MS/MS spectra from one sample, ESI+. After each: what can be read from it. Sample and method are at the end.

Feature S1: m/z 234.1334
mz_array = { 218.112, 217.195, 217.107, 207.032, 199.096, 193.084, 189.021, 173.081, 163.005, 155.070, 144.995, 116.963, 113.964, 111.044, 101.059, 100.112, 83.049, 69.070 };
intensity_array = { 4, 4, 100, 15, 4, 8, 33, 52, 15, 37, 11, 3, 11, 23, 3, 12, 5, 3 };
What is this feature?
The ion is C10H20NO5+. Elutes at 5.5 min.
Fragment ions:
  217.107 = C10H17O5+ (NH3 lost)
  173.081 = C8H13O4+ (C2H7NO lost)
  155.070 = C8H11O3+ (C2H9NO2 lost)
  111.044 = C6H7O2+
  83.049 = C5H7O+

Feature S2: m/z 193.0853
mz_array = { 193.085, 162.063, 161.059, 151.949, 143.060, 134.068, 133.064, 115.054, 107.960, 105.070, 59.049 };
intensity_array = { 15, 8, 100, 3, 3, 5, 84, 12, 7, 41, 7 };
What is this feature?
The ion is C11H13O3+. Elutes at 5.5 min.
Fragment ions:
  193.085 = C11H13O3+ precursor
  161.059 = C10H9O2+ (CH4O lost)
  133.064 = C9H9O+ (C2H4O2 lost)
  115.054 = C9H7+ (C2H6O3 lost)
  105.070 = C8H9+ (C3H4O3 lost)
  59.049 = C3H7O+

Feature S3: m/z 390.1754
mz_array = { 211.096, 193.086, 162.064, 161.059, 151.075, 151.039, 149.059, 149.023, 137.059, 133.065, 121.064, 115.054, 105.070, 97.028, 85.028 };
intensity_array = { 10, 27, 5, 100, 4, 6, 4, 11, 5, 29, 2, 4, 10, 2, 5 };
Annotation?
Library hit: Syringin; C17H24O9; [M+NH4]+; COc1cc(C=CCO)cc(OC)c1OC1OC(CO)C(O)C(O)C1O. Isomers are not excluded. Elutes at 5.6 min.
Fragment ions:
  211.096 = C11H15O4+
  193.086 = C11H13O3+
  161.059 = C10H9O2+
  151.075 = C9H11O2+
  149.059 = C9H9O2+
  133.065 = C9H9O+
  115.054 = C9H7+
  105.070 = C8H9+
  97.028 = C5H5O2+
  85.028 = C4H5O2+

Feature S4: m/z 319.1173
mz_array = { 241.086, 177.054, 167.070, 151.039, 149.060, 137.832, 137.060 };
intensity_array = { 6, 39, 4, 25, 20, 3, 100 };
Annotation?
Ion C17H19O6+, likely [M+H]+ of C17H18O6; structure open. Elutes at 5.6 min.
Fragment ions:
  241.086 = C15H13O3+ (C2H6O3 lost)
  177.054 = C10H9O3+
  151.039 = C8H7O3+
  149.060 = C9H9O2+
  137.060 = C8H9O2+

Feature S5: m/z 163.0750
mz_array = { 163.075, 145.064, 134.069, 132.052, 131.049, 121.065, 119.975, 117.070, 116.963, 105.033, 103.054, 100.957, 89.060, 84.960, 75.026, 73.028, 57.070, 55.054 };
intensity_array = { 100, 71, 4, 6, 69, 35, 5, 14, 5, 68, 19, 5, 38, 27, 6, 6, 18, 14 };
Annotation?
The ion is C10H11O2+. Elutes at 5.6 min.
Fragment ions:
  163.075 = C10H11O2+ precursor
  145.064 = C10H9O+ (H2O lost)
  131.049 = C9H7O+ (CH4O lost)
  121.065 = C8H9O+ (C2H2O lost)
  117.070 = C9H9+ (CH2O2 lost)
  105.033 = C7H5O+ (C3H6O lost)
  103.054 = C8H7+ (C2H4O2 lost)
  73.028 = C3H5O2+ (C7H6 lost)
  55.054 = C4H7+

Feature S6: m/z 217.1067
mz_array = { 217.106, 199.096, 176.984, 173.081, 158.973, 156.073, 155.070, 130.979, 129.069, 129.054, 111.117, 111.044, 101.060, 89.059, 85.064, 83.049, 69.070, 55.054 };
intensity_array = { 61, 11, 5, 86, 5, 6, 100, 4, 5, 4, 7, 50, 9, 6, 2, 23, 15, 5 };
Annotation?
The ion is C10H17O5+. Elutes at 5.6 min.
Fragment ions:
  217.106 = C10H17O5+ precursor
  199.096 = C10H15O4+ (H2O lost)
  173.081 = C8H13O4+ (C2H4O lost)
  155.070 = C8H11O3+ (C2H6O2 lost)
  129.054 = C6H9O3+ (C4H8O2 lost)
  111.117 = C8H15+
  111.044 = C6H7O2+
  101.060 = C5H9O2+
  89.059 = C4H9O2+
  83.049 = C5H7O+
  69.070 = C5H9+
  55.054 = C4H7+

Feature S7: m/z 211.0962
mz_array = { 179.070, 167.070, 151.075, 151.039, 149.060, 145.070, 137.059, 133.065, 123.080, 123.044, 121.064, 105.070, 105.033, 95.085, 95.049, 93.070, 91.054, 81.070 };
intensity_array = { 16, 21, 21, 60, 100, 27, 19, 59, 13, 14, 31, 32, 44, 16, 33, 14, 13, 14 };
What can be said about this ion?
The ion is C11H15O4+. Elutes at 5.6 min.
Fragment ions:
  179.070 = C10H11O3+ (CH4O lost)
  167.070 = C9H11O3+ (C2H4O lost)
  151.075 = C9H11O2+ (C2H4O2 lost)
  151.039 = C8H7O3+ (C3H8O lost)
  149.060 = C9H9O2+ (C2H6O2 lost)
  137.059 = C8H9O2+ (C3H6O2 lost)
  133.065 = C9H9O+ (C2H6O3 lost)
  123.080 = C8H11O+ (C3H4O3 lost)
  123.044 = C7H7O2+ (C4H8O2 lost)
  121.064 = C8H9O+ (C3H6O3 lost)
  105.070 = C8H9+
  105.033 = C7H5O+
  95.085 = C7H11+
  95.049 = C6H7O+
  93.070 = C7H9+
  91.054 = C7H7+
  81.070 = C6H9+

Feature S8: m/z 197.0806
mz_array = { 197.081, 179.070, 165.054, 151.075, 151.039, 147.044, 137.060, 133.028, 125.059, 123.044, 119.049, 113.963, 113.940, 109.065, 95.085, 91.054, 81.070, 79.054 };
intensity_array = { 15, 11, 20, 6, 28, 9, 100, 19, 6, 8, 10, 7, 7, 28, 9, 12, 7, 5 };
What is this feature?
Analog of 1-(2,4-dihydroxy-5-methylphenyl)-2-(4-methylphenoxy)ethanone (Cc1ccc(OCC(=O)c2cc(C)c(O)cc2O)cc1); mass difference -76.0313, -C6H4. So [M+H]+ of C10H12O4. Treat the relationship as a lead only. Elutes at 5.6 min.
Fragment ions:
  197.081 = C10H13O4+ precursor
  179.070 = C10H11O3+ (H2O lost)
  165.054 = C9H9O3+ (CH4O lost)
  151.075 = C9H11O2+ (CH2O2 lost)
  151.039 = C8H7O3+ (C2H6O lost)
  147.044 = C9H7O2+ (CH6O2 lost)
  137.060 = C8H9O2+ (C2H4O2 lost)
  125.059 = C7H9O2+ (C3H4O2 lost)
  123.044 = C7H7O2+ (C3H6O2 lost)
  119.049 = C8H7O+ (C2H6O3 lost)
  109.065 = C7H9O+ (C3H4O3 lost)
  91.054 = C7H7+
  81.070 = C6H9+
  79.054 = C6H7+

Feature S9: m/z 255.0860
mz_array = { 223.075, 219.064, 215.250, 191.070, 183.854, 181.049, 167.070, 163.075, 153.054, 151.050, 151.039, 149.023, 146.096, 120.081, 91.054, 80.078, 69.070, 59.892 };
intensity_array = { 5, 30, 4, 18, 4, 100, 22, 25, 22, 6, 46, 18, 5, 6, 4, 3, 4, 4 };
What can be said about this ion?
Ion C12H15O6+, likely [M+H]+ of C12H14O6; structure open. Elutes at 5.6 min.
Fragment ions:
  219.064 = C12H11O4+ (2 H2O lost)
  191.070 = C11H11O3+ (CH2O2 + H2O lost)
  181.049 = C9H9O4+ (C3H6O2 lost)
  167.070 = C9H11O3+ (C3H4O3 lost)
  163.075 = C10H11O2+ (C2H4O4 lost)
  153.054 = C8H9O3+
  151.039 = C8H7O3+
  149.023 = C8H5O3+
  91.054 = C7H7+

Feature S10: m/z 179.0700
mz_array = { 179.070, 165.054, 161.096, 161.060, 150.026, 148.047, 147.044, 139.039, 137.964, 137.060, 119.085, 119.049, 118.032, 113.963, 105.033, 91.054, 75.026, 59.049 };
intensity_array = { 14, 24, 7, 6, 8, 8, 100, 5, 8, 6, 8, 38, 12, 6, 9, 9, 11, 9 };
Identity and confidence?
The ion is C10H11O3+. Elutes at 5.7 min.
Fragment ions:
  179.070 = C10H11O3+ precursor
  165.054 = C9H9O3+ (CH2 lost)
  161.060 = C10H9O2+ (H2O lost)
  147.044 = C9H7O2+ (CH4O lost)
  139.039 = C7H7O3+ (C3H4 lost)
  137.060 = C8H9O2+ (C2H2O lost)
  119.049 = C8H7O+ (C2H4O2 lost)
  105.033 = C7H5O+ (C3H6O2 lost)
  91.054 = C7H7+ (C3H4O3 lost)
  59.049 = C3H7O+

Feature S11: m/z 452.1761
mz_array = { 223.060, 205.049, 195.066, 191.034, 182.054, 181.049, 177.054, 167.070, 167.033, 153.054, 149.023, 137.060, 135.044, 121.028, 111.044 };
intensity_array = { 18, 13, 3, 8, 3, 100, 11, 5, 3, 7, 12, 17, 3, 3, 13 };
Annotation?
Ion C18H30NO12+, likely [M+NH4]+ of C18H26O12; structure open. Elutes at 5.7 min.
Ranked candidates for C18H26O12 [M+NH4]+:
  35% COC(=O)CC1C(C(=O)OC)=COC(OC2OC(CO)C(O)C(O)C2O)C1=CCO
  65% not listed
Fragment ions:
  223.060 = C11H11O5+
  205.049 = C11H9O4+
  191.034 = C10H7O4+
  181.049 = C9H9O4+
  177.054 = C10H9O3+
  167.070 = C9H11O3+
  153.054 = C8H9O3+
  149.023 = C8H5O3+
  137.060 = C8H9O2+
  111.044 = C6H7O2+

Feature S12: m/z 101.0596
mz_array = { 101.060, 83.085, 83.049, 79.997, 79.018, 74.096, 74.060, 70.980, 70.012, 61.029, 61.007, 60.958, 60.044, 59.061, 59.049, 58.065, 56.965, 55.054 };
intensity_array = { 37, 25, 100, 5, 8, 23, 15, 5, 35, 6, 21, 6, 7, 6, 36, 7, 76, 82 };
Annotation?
The ion is C5H9O2+. Possibly formed in the source. Elutes at 5.7 min.
Fragment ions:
  101.060 = C5H9O2+ precursor
  83.049 = C5H7O+ (H2O lost)
  61.029 = C2H5O2+ (C3H4 lost)
  59.049 = C3H7O+ (C2H2O lost)
  55.054 = C4H7+ (CH2O2 lost)

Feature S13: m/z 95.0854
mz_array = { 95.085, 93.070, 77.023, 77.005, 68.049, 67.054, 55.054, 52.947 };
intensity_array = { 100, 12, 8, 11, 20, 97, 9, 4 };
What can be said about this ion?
The ion is C7H11+. Possibly formed in the source. Elutes at 5.7 min.
Fragment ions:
  95.085 = C7H11+ precursor
  67.054 = C5H7+ (C2H4 lost)
  55.054 = C4H7+ (C3H4 lost)

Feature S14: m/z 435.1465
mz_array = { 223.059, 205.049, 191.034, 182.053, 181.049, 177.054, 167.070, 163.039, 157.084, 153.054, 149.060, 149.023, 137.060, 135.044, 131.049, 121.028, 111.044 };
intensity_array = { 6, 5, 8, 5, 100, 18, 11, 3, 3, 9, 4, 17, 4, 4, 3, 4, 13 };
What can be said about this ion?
Ion C18H27O12+, likely [M+H]+ of C18H26O12; structure open. Elutes at 5.7 min.
Ranked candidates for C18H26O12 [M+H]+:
  24% COC(=O)CC1C(C(=O)OC)=COC(OC2OC(CO)C(O)C(O)C2O)C1=CCO
  76% not listed
Fragment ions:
  223.059 = C11H11O5+
  205.049 = C11H9O4+
  191.034 = C10H7O4+
  181.049 = C9H9O4+
  177.054 = C10H9O3+
  167.070 = C9H11O3+
  153.054 = C8H9O3+
  149.023 = C8H5O3+
  111.044 = C6H7O2+

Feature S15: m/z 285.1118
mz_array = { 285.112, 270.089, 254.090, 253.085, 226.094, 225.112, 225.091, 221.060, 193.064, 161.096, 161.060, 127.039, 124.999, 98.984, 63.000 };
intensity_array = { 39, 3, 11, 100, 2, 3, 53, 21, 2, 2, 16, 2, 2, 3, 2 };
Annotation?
The ion is C17H17O4+. Elutes at 5.7 min.
Fragment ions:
  285.112 = C17H17O4+ precursor
  253.085 = C16H13O3+ (CH4O lost)
  225.091 = C15H13O2+ (C2H4O2 lost)
  221.060 = C15H9O2+ (C2H8O2 lost)
  161.060 = C10H9O2+

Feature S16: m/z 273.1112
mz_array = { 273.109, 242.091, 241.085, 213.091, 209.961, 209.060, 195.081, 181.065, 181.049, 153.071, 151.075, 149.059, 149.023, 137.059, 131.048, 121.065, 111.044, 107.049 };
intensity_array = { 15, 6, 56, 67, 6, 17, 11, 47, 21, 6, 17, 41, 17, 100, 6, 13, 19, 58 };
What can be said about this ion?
The ion is C16H17O4+. Elutes at 5.7 min.
Fragment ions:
  273.109 = C16H17O4+ precursor
  241.085 = C15H13O3+ (CH4O lost)
  213.091 = C14H13O2+ (C2H4O2 lost)
  209.060 = C14H9O2+ (C2H8O2 lost)
  181.065 = C13H9O+ (C3H8O3 lost)
  181.049 = C9H9O4+ (C7H8 lost)
  153.071 = C12H9+
  151.075 = C9H11O2+
  149.059 = C9H9O2+
  149.023 = C8H5O3+
  137.059 = C8H9O2+
  131.048 = C9H7O+
  121.065 = C8H9O+
  111.044 = C6H7O2+
  107.049 = C7H7O+

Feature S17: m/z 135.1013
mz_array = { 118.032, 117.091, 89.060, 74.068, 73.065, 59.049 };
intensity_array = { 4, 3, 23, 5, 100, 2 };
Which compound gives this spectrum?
The ion is C6H15O3+. Class: Organooxygen compounds. Elutes at 5.7 min.
Fragment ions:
  89.060 = C4H9O2+ (C2H6O lost)
  73.065 = C4H9O+ (C2H6O2 lost)

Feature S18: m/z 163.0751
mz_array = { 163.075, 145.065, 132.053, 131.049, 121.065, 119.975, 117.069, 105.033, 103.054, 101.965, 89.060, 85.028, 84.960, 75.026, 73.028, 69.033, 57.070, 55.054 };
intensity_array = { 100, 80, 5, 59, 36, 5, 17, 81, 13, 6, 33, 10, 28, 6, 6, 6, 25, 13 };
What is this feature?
The ion is C10H11O2+. Elutes at 5.8 min.
Fragment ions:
  163.075 = C10H11O2+ precursor
  145.065 = C10H9O+ (H2O lost)
  131.049 = C9H7O+ (CH4O lost)
  121.065 = C8H9O+ (C2H2O lost)
  117.069 = C9H9+ (CH2O2 lost)
  105.033 = C7H5O+ (C3H6O lost)
  103.054 = C8H7+ (C2H4O2 lost)
  85.028 = C4H5O2+ (C6H6 lost)
  73.028 = C3H5O2+ (C7H6 lost)
  69.033 = C4H5O+ (C6H6O lost)
  55.054 = C4H7+

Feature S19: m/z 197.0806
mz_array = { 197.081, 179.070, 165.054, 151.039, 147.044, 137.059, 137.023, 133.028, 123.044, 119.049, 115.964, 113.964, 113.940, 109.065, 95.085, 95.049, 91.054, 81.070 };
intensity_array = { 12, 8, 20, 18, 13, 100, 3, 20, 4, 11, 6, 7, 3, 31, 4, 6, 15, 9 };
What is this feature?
The ion is C10H13O4+. Elutes at 5.8 min.
Fragment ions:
  197.081 = C10H13O4+ precursor
  179.070 = C10H11O3+ (H2O lost)
  165.054 = C9H9O3+ (CH4O lost)
  151.039 = C8H7O3+ (C2H6O lost)
  147.044 = C9H7O2+ (CH6O2 lost)
  137.059 = C8H9O2+ (C2H4O2 lost)
  133.028 = C8H5O2+ (C2H8O2 lost)
  119.049 = C8H7O+ (C2H6O3 lost)
  109.065 = C7H9O+ (C3H4O3 lost)
  95.049 = C6H7O+
  91.054 = C7H7+
  81.070 = C6H9+

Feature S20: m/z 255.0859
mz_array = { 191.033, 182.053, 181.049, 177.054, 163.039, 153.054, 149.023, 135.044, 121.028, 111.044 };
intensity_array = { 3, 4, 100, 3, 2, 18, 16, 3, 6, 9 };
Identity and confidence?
Ion C12H15O6+, likely [M+H]+ of C12H14O6; structure open. Elutes at 5.8 min.
Fragment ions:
  181.049 = C9H9O4+ (C3H6O2 lost)
  153.054 = C8H9O3+
  149.023 = C8H5O3+
  121.028 = C7H5O2+
  111.044 = C6H7O2+

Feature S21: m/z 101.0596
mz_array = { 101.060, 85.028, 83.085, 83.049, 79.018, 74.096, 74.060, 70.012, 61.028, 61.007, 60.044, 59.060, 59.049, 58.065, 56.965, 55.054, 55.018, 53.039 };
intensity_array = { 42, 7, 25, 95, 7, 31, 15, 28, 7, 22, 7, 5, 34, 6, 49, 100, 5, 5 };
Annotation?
The ion is C5H9O2+. Possibly formed in the source. Elutes at 5.8 min.
Fragment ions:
  101.060 = C5H9O2+ precursor
  85.028 = C4H5O2+ (CH4 lost)
  83.049 = C5H7O+ (H2O lost)
  61.028 = C2H5O2+ (C3H4 lost)
  59.049 = C3H7O+ (C2H2O lost)
  55.054 = C4H7+ (CH2O2 lost)
  55.018 = C3H3O+ (C2H6O lost)
  53.039 = C4H5+ (CH4O2 lost)

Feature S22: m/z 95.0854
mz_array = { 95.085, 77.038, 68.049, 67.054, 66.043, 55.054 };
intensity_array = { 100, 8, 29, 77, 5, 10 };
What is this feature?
The ion is C7H11+. Possibly formed in the source. Elutes at 5.9 min.
Fragment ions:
  95.085 = C7H11+ precursor
  67.054 = C5H7+ (C2H4 lost)
  55.054 = C4H7+ (C3H4 lost)

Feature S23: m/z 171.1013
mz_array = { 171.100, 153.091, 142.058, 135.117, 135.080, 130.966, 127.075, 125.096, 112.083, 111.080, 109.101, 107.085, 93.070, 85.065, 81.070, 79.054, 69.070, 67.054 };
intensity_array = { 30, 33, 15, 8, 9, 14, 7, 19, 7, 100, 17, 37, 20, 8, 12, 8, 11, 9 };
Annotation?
The ion is C9H15O3+. Elutes at 5.9 min.
Fragment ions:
  171.100 = C9H15O3+ precursor
  153.091 = C9H13O2+ (H2O lost)
  135.080 = C9H11O+ (2 H2O lost)
  127.075 = C7H11O2+ (C2H4O lost)
  125.096 = C8H13O+ (CH2O2 lost)
  111.080 = C7H11O+ (C2H4O2 lost)
  109.101 = C8H13+ (CH2O3 lost)
  107.085 = C8H11+ (CH2O2 + H2O lost)
  93.070 = C7H9+ (C2H6O3 lost)
  85.065 = C5H9O+ (C4H6O2 lost)
  81.070 = C6H9+ (C3H6O3 lost)
  79.054 = C6H7+ (C3H8O3 lost)
  69.070 = C5H9+
  67.054 = C5H7+

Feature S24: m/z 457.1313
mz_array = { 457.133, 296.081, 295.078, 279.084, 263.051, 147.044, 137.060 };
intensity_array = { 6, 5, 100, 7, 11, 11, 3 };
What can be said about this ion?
Ion C18H26NaO12+, likely [M+Na]+ of C18H26O12; structure open. Class: Prenol lipids. Elutes at 5.9 min.
Ranked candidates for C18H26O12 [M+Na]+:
  40% COC(=O)CC1C(C(=O)OC)=COC(OC2OC(CO)C(O)C(O)C2O)C1=CCO
  60% not listed
Fragment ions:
  457.133 = C18H26NaO12+ precursor
  295.078 = C12H16NaO7+
  279.084 = C12H16NaO6+
  263.051 = C11H12NaO6+
  147.044 = C9H7O2+

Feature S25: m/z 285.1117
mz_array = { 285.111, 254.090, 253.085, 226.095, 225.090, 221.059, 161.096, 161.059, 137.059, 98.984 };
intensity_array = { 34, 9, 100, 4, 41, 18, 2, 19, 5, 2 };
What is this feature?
The ion is C17H17O4+. Elutes at 5.9 min.
Fragment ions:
  285.111 = C17H17O4+ precursor
  253.085 = C16H13O3+ (CH4O lost)
  225.090 = C15H13O2+ (C2H4O2 lost)
  221.059 = C15H9O2+ (C2H8O2 lost)
  161.059 = C10H9O2+
  137.059 = C8H9O2+

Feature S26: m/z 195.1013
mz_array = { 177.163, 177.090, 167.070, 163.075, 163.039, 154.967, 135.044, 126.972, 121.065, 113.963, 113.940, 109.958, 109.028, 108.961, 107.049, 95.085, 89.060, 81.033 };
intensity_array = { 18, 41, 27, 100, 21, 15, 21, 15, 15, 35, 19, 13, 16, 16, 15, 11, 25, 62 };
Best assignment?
Ion C11H15O3+, likely [M+H]+ of C11H14O3; structure open. Elutes at 5.9 min.
Fragment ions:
  177.090 = C11H13O2+ (H2O lost)
  167.070 = C9H11O3+ (C2H4 lost)
  163.075 = C10H11O2+ (CH4O lost)
  135.044 = C8H7O2+ (C3H8O lost)
  121.065 = C8H9O+ (C3H6O2 lost)
  109.028 = C6H5O2+ (C5H10O lost)
  107.049 = C7H7O+ (C4H8O2 lost)
  95.085 = C7H11+
  81.033 = C5H5O+

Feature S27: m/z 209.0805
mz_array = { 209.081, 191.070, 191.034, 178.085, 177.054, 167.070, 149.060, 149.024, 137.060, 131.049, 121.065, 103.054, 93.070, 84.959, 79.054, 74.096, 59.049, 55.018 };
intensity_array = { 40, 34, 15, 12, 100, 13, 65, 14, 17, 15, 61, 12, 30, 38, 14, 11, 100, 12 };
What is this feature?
The ion is C11H13O4+. Elutes at 5.9 min.
Fragment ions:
  209.081 = C11H13O4+ precursor
  191.070 = C11H11O3+ (H2O lost)
  177.054 = C10H9O3+ (CH4O lost)
  167.070 = C9H11O3+ (C2H2O lost)
  149.060 = C9H9O2+ (C2H4O2 lost)
  149.024 = C8H5O3+ (C3H8O lost)
  137.060 = C8H9O2+ (C3H4O2 lost)
  131.049 = C9H7O+ (C2H6O3 lost)
  121.065 = C8H9O+ (C3H4O3 lost)
  103.054 = C8H7+
  93.070 = C7H9+
  79.054 = C6H7+
  59.049 = C3H7O+
  55.018 = C3H3O+

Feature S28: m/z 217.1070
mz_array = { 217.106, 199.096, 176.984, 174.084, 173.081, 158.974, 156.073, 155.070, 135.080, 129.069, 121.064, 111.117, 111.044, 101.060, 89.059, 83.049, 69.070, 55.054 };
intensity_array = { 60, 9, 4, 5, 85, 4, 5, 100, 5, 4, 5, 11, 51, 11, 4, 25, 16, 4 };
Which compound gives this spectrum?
The ion is C10H17O5+. Elutes at 6.0 min.
Fragment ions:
  217.106 = C10H17O5+ precursor
  199.096 = C10H15O4+ (H2O lost)
  173.081 = C8H13O4+ (C2H4O lost)
  155.070 = C8H11O3+ (C2H6O2 lost)
  135.080 = C9H11O+ (CH6O4 lost)
  121.064 = C8H9O+ (C2H8O4 lost)
  111.117 = C8H15+
  111.044 = C6H7O2+
  101.060 = C5H9O2+
  89.059 = C4H9O2+
  83.049 = C5H7O+
  69.070 = C5H9+
  55.054 = C4H7+

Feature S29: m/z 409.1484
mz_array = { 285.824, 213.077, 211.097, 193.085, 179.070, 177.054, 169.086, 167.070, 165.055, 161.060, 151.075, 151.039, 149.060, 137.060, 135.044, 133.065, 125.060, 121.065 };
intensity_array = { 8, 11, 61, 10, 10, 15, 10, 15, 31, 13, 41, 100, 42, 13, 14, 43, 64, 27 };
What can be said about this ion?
Ion C20H25O9+, likely [M+H]+ of C20H24O9; structure open. Elutes at 6.0 min.
Fragment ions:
  211.097 = C11H15O4+
  193.085 = C11H13O3+
  179.070 = C10H11O3+
  177.054 = C10H9O3+
  169.086 = C9H13O3+
  167.070 = C9H11O3+
  165.055 = C9H9O3+
  161.060 = C10H9O2+
  151.075 = C9H11O2+
  151.039 = C8H7O3+
  149.060 = C9H9O2+
  137.060 = C8H9O2+
  135.044 = C8H7O2+
  133.065 = C9H9O+
  125.060 = C7H9O2+
  121.065 = C8H9O+

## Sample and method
The study covers: Bacteria, Fungi
Mass spectrometer: Q Exactive Plus
Study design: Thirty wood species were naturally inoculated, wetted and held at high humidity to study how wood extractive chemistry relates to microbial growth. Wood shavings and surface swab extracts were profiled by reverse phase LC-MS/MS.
Method: reverse phase LC-MS/MS, Q Exactive Plus
Extract: 50% methanol soak
Material: wood shavings extract
Data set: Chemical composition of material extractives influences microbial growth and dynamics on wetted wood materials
Tags: metabolomics, built environment, wood
